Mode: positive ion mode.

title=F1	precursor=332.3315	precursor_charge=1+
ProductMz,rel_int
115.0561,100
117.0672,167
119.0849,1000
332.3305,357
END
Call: Composition C23H42N+; not identified further. Likely class: Benzene and substituted derivatives. Confidence 0.98. Eluted at 95 s.
Possible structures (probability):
- dodecyl-[(4-ethylphenyl)methyl]-dimethylazanium, CCCCCCCCCCCC[N+](C)(C)Cc1ccc(CC)cc1 as [M]+ (37%)
- N-[(2,3-dimethylphenyl)methyl]tetradecan-1-amine, CCCCCCCCCCCCCCNCc1cccc(C)c1C as [M+H]+ (3%)
- N-[(3,5-dimethylphenyl)methyl]tetradecan-1-amine, CCCCCCCCCCCCCCNCc1cc(C)cc(C)c1 as [M+H]+ (3%)
- something else (57%)
Fragment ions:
- 332.3305 C23H42N+ (precursor)
- 119.0849 C9H11+

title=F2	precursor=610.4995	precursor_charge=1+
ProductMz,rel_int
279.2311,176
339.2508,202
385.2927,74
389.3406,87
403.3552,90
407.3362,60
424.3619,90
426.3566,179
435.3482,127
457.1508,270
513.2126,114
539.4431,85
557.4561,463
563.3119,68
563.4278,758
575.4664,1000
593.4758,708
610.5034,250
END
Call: C36H68NO6+; most likely C36H64O6 as [M+NH4]+. No structure assigned. Confidence 0.91. Eluted at 112 s.
Fragment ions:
- 610.5034 C36H68NO6+ (precursor)
- 593.4758 C36H65O6+ loss of NH3
- 575.4664 C36H63O5+ loss of H2O + NH3
- 557.4561 C36H61O4+ loss of 2 H2O + NH3
- 539.4431 C36H59O3+ loss of H9NO3
- 435.3482 C27H47O4+
- 426.3566 C25H48NO4+
- 407.3362 C22H47O6+
- 403.3552 C27H47O2+
- 389.3406 C26H45O2+
- 385.2927 C22H41O5+
- 339.2508 C20H35O4+
- 279.2311 C18H31O2+

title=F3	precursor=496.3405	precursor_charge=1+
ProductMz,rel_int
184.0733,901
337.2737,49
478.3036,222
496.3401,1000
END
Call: Composition C24H51NO7P+; not identified further. Likely class: Glycerophospholipids. Possibly formed in the source. Confidence 0.93. Eluted at 87 s.
Fragment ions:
- 496.3401 C24H51NO7P+ (precursor)
- 337.2737 C21H37O3+
- 184.0733 C5H15NO4P+

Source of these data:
Source: Homo sapiens
Sample: material: plasma
Dataset: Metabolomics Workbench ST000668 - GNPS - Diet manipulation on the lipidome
